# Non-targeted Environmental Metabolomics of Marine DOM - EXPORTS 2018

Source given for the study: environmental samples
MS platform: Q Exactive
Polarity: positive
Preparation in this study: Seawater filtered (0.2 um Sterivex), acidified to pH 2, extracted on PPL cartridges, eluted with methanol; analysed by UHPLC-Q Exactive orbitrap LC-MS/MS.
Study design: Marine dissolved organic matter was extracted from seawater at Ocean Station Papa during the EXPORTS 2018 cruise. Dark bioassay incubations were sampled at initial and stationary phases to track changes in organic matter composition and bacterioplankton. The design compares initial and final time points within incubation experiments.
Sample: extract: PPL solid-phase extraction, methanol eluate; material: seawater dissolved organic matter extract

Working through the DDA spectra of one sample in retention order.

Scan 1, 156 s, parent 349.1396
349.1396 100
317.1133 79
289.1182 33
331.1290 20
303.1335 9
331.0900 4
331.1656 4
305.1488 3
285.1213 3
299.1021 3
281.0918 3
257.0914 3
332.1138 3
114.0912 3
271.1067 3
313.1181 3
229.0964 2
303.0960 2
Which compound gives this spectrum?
C17H21N2O6+; most likely C17H20N2O6 as [M+H]+. No structure assigned.
Assigned peaks: 349.1396 = C17H21N2O6+ (precursor); 331.1290 = C17H19N2O5+ (H2O lost); 317.1133 = C16H17N2O5+ (CH4O lost); 305.1488 = C16H21N2O4+ (CO2 lost); 303.1335 = C16H19N2O4+ (CH2O2 lost); 289.1182 = C15H17N2O4+ (C2H4O2 lost)

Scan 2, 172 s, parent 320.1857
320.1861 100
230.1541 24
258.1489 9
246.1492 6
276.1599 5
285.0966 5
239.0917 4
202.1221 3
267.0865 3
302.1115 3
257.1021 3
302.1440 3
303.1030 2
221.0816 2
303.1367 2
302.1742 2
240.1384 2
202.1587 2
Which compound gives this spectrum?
Ion formula C18H26NO4+; adduct and structure open.
Assigned peaks: 320.1861 = C18H26NO4+ (precursor); 302.1742 = C18H24NO3+ (H2O lost); 276.1599 = C16H22NO3+ (C2H4O lost); 258.1489 = C16H20NO2+ (C2H6O2 lost); 246.1492 = C15H20NO2+ (C3H6O2 lost); 240.1384 = C16H18NO+ (C2H8O3 lost); 230.1541 = C15H20NO+ (C3H6O3 lost); 221.0816 = C12H13O4+ (C6H13N lost); 202.1587 = C14H20N+ (C4H6O4 lost); 202.1221 = C13H16NO+ (C5H10O3 lost)

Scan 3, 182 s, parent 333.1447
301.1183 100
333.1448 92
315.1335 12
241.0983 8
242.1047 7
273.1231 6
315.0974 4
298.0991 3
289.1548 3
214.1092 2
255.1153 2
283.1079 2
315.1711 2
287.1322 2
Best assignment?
Ion formula C17H21N2O5+; adduct and structure open.
Assigned peaks: 333.1448 = C17H21N2O5+ (precursor); 315.1335 = C17H19N2O4+ (H2O lost); 301.1183 = C16H17N2O4+ (CH4O lost); 273.1231 = C15H17N2O3+ (C2H4O2 lost)

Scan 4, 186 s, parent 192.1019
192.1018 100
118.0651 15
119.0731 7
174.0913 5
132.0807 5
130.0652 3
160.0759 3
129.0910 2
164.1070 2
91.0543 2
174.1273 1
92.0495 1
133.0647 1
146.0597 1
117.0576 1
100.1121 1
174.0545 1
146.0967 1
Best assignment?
Ion formula C11H14NO2+; adduct and structure open.
Assigned peaks: 192.1018 = C11H14NO2+ (precursor); 174.0913 = C11H12NO+ (H2O lost); 164.1070 = C10H14NO+ (CO lost); 160.0759 = C10H10NO+ (CH4O lost); 146.0597 = C9H8NO+ (C2H6O lost); 133.0647 = C9H9O+ (C2H5NO lost); 132.0807 = C9H10N+ (C2H4O2 lost); 130.0652 = C9H8N+ (C2H6O2 lost); 119.0731 = C8H9N+•; 118.0651 = C8H8N+ (C3H6O2 lost); 92.0495 = C6H6N+ (C5H8O2 lost); 91.0543 = C7H7+ (C4H7NO2 lost)

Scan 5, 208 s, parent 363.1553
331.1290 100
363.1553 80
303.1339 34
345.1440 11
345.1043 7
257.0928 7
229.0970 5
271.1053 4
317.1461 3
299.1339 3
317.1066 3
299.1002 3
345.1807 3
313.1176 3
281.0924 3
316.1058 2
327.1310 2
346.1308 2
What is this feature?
C18H23N2O6+; most likely C18H22N2O6 as [M+H]+. No structure assigned.
Assigned peaks: 363.1553 = C18H23N2O6+ (precursor); 345.1440 = C18H21N2O5+ (H2O lost); 331.1290 = C17H19N2O5+ (CH4O lost); 303.1339 = C16H19N2O4+ (C2H4O2 lost); 257.0928 = C14H13N2O3+ (C4H10O3 lost); 229.0970 = C13H13N2O2+ (C5H10O4 lost)

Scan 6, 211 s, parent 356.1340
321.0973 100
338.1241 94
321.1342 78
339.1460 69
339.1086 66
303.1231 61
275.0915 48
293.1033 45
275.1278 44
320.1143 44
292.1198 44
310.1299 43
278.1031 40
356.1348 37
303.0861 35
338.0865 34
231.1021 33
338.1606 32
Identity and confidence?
Ion formula C16H22NO8+; adduct and structure open.
Assigned peaks: 356.1348 = C16H22NO8+ (precursor); 339.1086 = C16H19O8+ (NH3 lost); 338.1241 = C16H20NO7+ (H2O lost); 321.0973 = C16H17O7+ (H2O + NH3 lost); 303.0861 = C16H15O6+ (2 H2O + NH3 lost); 278.1031 = C14H16NO5+ (C2H6O3 lost); 275.0915 = C15H15O5+ (CH7NO3 lost); 231.1021 = C14H15O3+ (C2H7NO5 lost)

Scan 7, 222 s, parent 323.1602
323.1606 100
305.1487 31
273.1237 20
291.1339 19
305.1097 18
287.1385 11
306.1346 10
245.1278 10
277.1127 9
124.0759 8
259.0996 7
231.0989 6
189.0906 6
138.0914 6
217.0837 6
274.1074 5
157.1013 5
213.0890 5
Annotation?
Ion formula probably C16H23N2O5+.
Assigned peaks: 323.1606 = C16H23N2O5+ (precursor); 306.1346 = C16H20NO5+ (NH3 lost); 305.1487 = C16H21N2O4+ (H2O lost); 291.1339 = C15H19N2O4+ (CH4O lost); 287.1385 = C16H19N2O3+ (2 H2O lost); 274.1074 = C15H16NO4+ (CH7NO lost); 273.1237 = C15H17N2O3+ (CH6O2 lost); 245.1278 = C14H17N2O2+ (C2H6O3 lost); 189.0906 = C12H13O2+ (C4H10N2O3 lost); 157.1013 = C12H13+ (C4H10N2O5 lost); 138.0914 = C8H12NO+ (C8H11NO4 lost); 124.0759 = C7H10NO+ (C9H13NO4 lost)

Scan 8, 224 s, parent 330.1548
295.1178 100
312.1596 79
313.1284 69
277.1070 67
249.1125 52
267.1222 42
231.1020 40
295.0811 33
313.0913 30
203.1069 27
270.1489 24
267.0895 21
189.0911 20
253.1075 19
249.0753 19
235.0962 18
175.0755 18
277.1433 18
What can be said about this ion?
C15H24NO7+; most likely C15H20O7 as [M+NH4]+. No structure assigned.
Assigned peaks: 313.1284 = C15H21O7+ (NH3 lost); 295.1178 = C15H19O6+ (H2O + NH3 lost); 277.1070 = C15H17O5+ (2 H2O + NH3 lost); 267.1222 = C14H19O5+ (CH5NO2 lost); 253.1075 = C13H17O5+ (C2H7NO2 lost); 249.1125 = C14H17O4+ (CH7NO3 lost); 249.0753 = C13H13O5+ (C2H11NO2 lost); 235.0962 = C13H15O4+ (C2H9NO3 lost); 231.1020 = C14H15O3+ (CH9NO4 lost); 203.1069 = C13H15O2+ (C2H9NO5 lost); 189.0911 = C12H13O2+ (C3H11NO5 lost); 175.0755 = C11H11O2+ (C4H13NO5 lost)
